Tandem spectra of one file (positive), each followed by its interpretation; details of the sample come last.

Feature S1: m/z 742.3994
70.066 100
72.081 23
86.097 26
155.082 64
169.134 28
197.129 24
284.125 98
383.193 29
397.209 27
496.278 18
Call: Ion C33H56N7O12+, likely [M+H]+ of C33H55N7O12; structure open. (p = 0.97). Elutes at 159 s.
Ranked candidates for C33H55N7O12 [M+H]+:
  CCC(C)C(NC(=O)C(CCC(=O)O)NC(=O)CNC(=O)C1CCCN1C(=O)C(N)C(C)C)C(=O)NC(C(=O)NC(CCC(=O)O)C(=O)O)C(C)C (43%)
  CC(C)CC(NC(=O)C(CCC(=O)O)NC(=O)CNC(=O)C1CCCN1C(=O)C(N)C(C)C)C(=O)NC(C(=O)NC(CCC(=O)O)C(=O)O)C(C)C (in silico) (3%)
  not listed (54%)
Peaks:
  70.066: C4H8N+
  72.081: C4H10N+
  86.097: C5H12N+
  155.082: C7H11N2O2+
  169.134: C9H17N2O+
  197.129: C10H17N2O2+
  284.125: C12H18N3O5+

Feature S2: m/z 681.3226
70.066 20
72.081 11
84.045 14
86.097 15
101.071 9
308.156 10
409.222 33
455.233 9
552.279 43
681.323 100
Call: Ion C32H46N6NaO9+, likely [M+Na]+ of C32H46N6O9; structure open. Class: Carboxylic acids and derivatives. (p = 0.95). Elutes at 175 s.
Ranked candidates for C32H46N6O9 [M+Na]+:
  CC(NC(=O)C(N)C(C)C)C(=O)N1CCCC1C(=O)NC(Cc1ccccc1)C(=O)N1CCCC1C(=O)NC(CCC(=O)O)C(=O)O (23%)
  CC(NC(=O)C1CCCN1C(=O)C(N)C(C)C)C(=O)NC(Cc1ccccc1)C(=O)N1CCCC1C(=O)NC(CCC(=O)O)C(=O)O (in silico) (6%)
  not listed (71%)
Peaks:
  70.066: C4H8N+
  72.081: C4H10N+
  84.045: C4H6NO+
  86.097: C5H12N+
  101.071: C4H9N2O+
  308.156: C10H22N5O6+
  552.279: C27H39N5NaO6+
  681.323: precursor

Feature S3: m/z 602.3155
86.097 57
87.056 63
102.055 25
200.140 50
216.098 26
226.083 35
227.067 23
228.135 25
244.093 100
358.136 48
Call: Ion C25H44N7O10+, likely [M+H]+ of C25H43N7O10; structure open. (p = 1.00). Elutes at 169 s.
Peaks:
  86.097: C5H12N+
  87.056: C3H7N2O+
  102.055: C4H8NO2+
  200.140: C9H18N3O2+
  216.098: C8H14N3O4+
  226.083: C9H12N3O4+
  227.067: C9H11N2O5+
  228.135: C10H18N3O3+
  244.093: C9H14N3O5+
  358.136: C13H20N5O7+

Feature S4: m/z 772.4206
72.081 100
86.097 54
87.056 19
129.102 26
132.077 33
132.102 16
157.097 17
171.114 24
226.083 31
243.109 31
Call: Ion C33H58N9O12+, likely [M+H]+ of C33H57N9O12; structure open. (p = 0.92). Elutes at 172 s.
Peaks:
  72.081: C4H10N+
  86.097: C5H12N+
  87.056: C3H7N2O+
  129.102: C6H13N2O+
  132.077: C4H10N3O2+
  132.102: C6H14NO2+
  157.097: C7H13N2O2+
  171.114: C8H15N2O2+

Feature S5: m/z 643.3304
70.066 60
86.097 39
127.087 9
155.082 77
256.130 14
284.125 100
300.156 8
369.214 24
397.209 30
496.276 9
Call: Ion C28H47N6O11+, likely [M+H]+ of C28H46N6O11; structure open. Class: Polypeptides. (p = 0.99). Elutes at 166 s.
Peaks:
  70.066: C4H8N+
  86.097: C5H12N+
  127.087: C6H11N2O+
  155.082: C7H11N2O2+
  256.130: C11H18N3O4+
  284.125: C12H18N3O5+
  300.156: C13H22N3O5+
  369.214: C17H29N4O5+
  397.209: C18H29N4O6+

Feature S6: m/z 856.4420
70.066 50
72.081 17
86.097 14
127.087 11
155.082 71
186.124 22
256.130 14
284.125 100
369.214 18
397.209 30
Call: Ion C37H62N9O14+, likely [M+H]+ of C37H61N9O14; structure open. Class: Carboxylic acids and derivatives. (p = 0.98). Elutes at 165 s.
Peaks:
  70.066: C4H8N+
  72.081: C4H10N+
  86.097: C5H12N+
  127.087: C6H11N2O+
  155.082: C7H11N2O2+
  186.124: C8H16N3O2+
  256.130: C11H18N3O4+
  284.125: C12H18N3O5+

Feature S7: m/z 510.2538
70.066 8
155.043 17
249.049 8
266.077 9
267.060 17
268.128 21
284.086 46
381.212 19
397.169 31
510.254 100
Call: Ion C21H37N5NaO8+, likely [M+Na]+ of C21H37N5O8; structure open. (p = 0.98). Elutes at 170 s.
Peaks:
  70.066: C4H8N+
  155.043: C4H8N2NaO3+
  249.049: C9H10N2NaO5+
  266.077: C11H15NaO6+•
  267.060: C9H12N2NaO6+
  268.128: C10H19N3NaO4+
  284.086: C9H15N3NaO6+
  381.212: C16H30N4NaO5+
  397.169: C15H26N4NaO7+
  510.254: precursor

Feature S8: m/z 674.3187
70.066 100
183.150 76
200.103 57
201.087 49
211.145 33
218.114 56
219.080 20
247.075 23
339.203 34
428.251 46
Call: Ion C28H48N7O10S+, likely [M+H]+ of C28H47N7O10S; structure open. Class: Polypeptides. (p = 0.98). Elutes at 163 s.
Peaks:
  70.066: C4H8N+
  183.150: C10H19N2O+
  200.103: C8H14N3O3+
  201.087: C8H13N2O4+
  211.145: C11H19N2O2+
  218.114: C8H16N3O4+
  339.203: C16H27N4O4+

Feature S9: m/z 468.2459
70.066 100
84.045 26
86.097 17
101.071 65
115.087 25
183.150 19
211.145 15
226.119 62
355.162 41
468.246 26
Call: Ion C21H34N5O7+, likely [M+H]+ of C21H33N5O7; structure open. Class: Carboxylic acids and derivatives. (p = 0.99). Elutes at 183 s.
Peaks:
  70.066: C4H8N+
  84.045: C4H6NO+
  86.097: C5H12N+
  101.071: C4H9N2O+
  115.087: C5H11N2O+
  183.150: C10H19N2O+
  211.145: C11H19N2O2+
  226.119: C10H16N3O3+
  355.162: C15H23N4O6+
  468.246: precursor

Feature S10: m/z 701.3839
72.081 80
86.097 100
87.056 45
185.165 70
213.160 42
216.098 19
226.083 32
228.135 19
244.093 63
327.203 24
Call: Ion C30H53N8O11+, likely [M+H]+ of C30H52N8O11; structure open. Class: Carboxylic acids and derivatives. (p = 0.99). Elutes at 163 s.
Peaks:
  72.081: C4H10N+
  86.097: C5H12N+
  87.056: C3H7N2O+
  185.165: C10H21N2O+
  213.160: C11H21N2O2+
  216.098: C8H14N3O4+
  226.083: C9H12N3O4+
  228.135: C10H18N3O3+
  244.093: C9H14N3O5+
  327.203: C15H27N4O4+

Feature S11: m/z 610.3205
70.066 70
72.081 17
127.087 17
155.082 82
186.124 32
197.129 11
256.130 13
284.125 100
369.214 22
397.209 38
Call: Ion C27H44N7O9+, likely [M+H]+ of C27H43N7O9; structure open. Class: Carboxylic acids and derivatives. (p = 1.00). Elutes at 164 s.
Peaks:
  70.066: C4H8N+
  72.081: C4H10N+
  127.087: C6H11N2O+
  155.082: C7H11N2O2+
  186.124: C8H16N3O2+
  197.129: C10H17N2O2+
  256.130: C11H18N3O4+
  284.125: C12H18N3O5+
  369.214: C17H29N4O5+
  397.209: C18H29N4O6+

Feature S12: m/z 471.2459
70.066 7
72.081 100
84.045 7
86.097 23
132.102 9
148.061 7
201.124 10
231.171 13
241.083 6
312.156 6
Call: Ion formula C21H35N4O8+; adduct and structure open. (p = 1.00). Elutes at 174 s.
Peaks:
  70.066: C4H8N+
  72.081: C4H10N+
  84.045: C4H6NO+
  86.097: C5H12N+
  132.102: C6H14NO2+
  148.061: C5H10NO4+
  201.124: C9H17N2O3+
  231.171: C11H23N2O3+
  241.083: C10H13N2O5+
  312.156: C14H22N3O5+

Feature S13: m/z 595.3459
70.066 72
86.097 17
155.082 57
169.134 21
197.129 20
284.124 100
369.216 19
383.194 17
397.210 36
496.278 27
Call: Ion C28H47N6O8+, likely [M+H]+ of C28H46N6O8; structure open. Class: Carboxylic acids and derivatives. (p = 1.00). Elutes at 159 s.
Peaks:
  70.066: C4H8N+
  86.097: C5H12N+
  155.082: C7H11N2O2+
  169.134: C9H17N2O+
  197.129: C10H17N2O2+
  284.124: C12H18N3O5+
  383.194: C17H27N4O6+
  397.210: C18H29N4O6+
  496.278: C23H38N5O7+

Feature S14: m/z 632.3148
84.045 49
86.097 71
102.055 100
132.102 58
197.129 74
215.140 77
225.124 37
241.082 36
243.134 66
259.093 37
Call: Ion C27H46N5O12+, likely [M+H]+ of C27H45N5O12; structure open. Class: Carboxylic acids and derivatives. (p = 0.99). Elutes at 169 s.
Peaks:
  84.045: C4H6NO+
  86.097: C5H12N+
  102.055: C4H8NO2+
  132.102: C6H14NO2+
  197.129: C10H17N2O2+
  215.140: C10H19N2O3+
  225.124: C11H17N2O3+
  241.082: C10H13N2O5+
  243.134: C11H19N2O4+
  259.093: C10H15N2O6+

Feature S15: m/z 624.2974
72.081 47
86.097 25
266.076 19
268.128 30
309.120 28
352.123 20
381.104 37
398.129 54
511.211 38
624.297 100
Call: Ion C25H43N7NaO10+, likely [M+Na]+ of C25H43N7O10; structure open. Another ion of the same compound would help confirm this. (p = 0.93). Elutes at 169 s.
Peaks:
  72.081: C4H10N+
  86.097: C5H12N+
  309.120: C13H17N4O5+
  398.129: C13H21N5NaO8+
  624.297: precursor

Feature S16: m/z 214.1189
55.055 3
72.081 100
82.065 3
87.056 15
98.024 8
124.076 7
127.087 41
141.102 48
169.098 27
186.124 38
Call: Ion formula C9H16N3O3+; adduct and structure open. Class: Carboxylic acids and derivatives. (p = 0.97). Elutes at 164 s.
Ranked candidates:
  Asn-Val, CC(C)C(NC(=O)C(N)CC(N)=O)C(=O)O as [M+H-H2O]+ (22%)
  2-[(2S,5S)-3,6-dioxo-5-propan-2-ylpiperazin-2-yl]acetamide, CC(C)C1NC(=O)C(CC(N)=O)NC1=O as [M+H]+ (in silico) (13%)
  not listed (65%)
Peaks:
  72.081: C4H10N+
  87.056: C3H7N2O+
  98.024: C4H4NO2+
  124.076: C7H10NO+
  127.087: C6H11N2O+
  141.102: C7H13N2O+
  169.098: C8H13N2O2+
  186.124: C8H16N3O2+

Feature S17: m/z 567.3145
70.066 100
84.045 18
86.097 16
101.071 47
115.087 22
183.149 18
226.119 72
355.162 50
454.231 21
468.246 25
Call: Ion C26H43N6O8+, likely [M+H]+ of C26H42N6O8; structure open. Class: Carboxylic acids and derivatives. (p = 0.99). Elutes at 183 s.
Peaks:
  70.066: C4H8N+
  84.045: C4H6NO+
  86.097: C5H12N+
  101.071: C4H9N2O+
  115.087: C5H11N2O+
  183.149: C10H19N2O+
  226.119: C10H16N3O3+
  355.162: C15H23N4O6+
  454.231: C20H32N5O7+
  468.246: C21H34N5O7+

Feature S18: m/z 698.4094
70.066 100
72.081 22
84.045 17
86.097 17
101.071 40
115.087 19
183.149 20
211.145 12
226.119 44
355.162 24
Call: Ion C32H56N7O10+, likely [M+H]+ of C32H55N7O10; structure open. Class: Carboxylic acids and derivatives. (p = 0.97). Elutes at 183 s.
Peaks:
  70.066: C4H8N+
  72.081: C4H10N+
  84.045: C4H6NO+
  86.097: C5H12N+
  101.071: C4H9N2O+
  115.087: C5H11N2O+
  183.149: C10H19N2O+
  211.145: C11H19N2O2+
  226.119: C10H16N3O3+
  355.162: C15H23N4O6+

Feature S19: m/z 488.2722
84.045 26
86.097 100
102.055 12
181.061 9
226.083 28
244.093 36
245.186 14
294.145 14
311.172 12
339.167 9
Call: Ion C21H38N5O8+, likely [M+H]+ of C21H37N5O8; structure open. Class: Polypeptides. (p = 1.00). Elutes at 170 s.
Peaks:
  84.045: C4H6NO+
  86.097: C5H12N+
  102.055: C4H8NO2+
  181.061: C8H9N2O3+
  226.083: C9H12N3O4+
  244.093: C9H14N3O5+
  245.186: C12H25N2O3+
  294.145: C14H20N3O4+
  311.172: C14H23N4O4+
  339.167: C15H23N4O5+

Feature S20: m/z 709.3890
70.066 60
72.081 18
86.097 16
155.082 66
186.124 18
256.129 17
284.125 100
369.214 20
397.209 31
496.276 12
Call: Ion C32H53N8O10+, likely [M+H]+ of C32H52N8O10; structure open. Class: Carboxylic acids and derivatives. (p = 0.99). Elutes at 165 s.
Peaks:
  70.066: C4H8N+
  72.081: C4H10N+
  86.097: C5H12N+
  155.082: C7H11N2O2+
  186.124: C8H16N3O2+
  256.129: C11H18N3O4+
  284.125: C12H18N3O5+

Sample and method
Study organism: Bacteria
Instrument: Q Exactive
Preparation in this study: Methanol extraction of cultures; C18 reversed-phase UHPLC, Thermo Q Exactive, positive polarity data-dependent LC-MS/MS.
Sample: strain: JB232
Dataset: Cheese culture extracts 20190516
Accession: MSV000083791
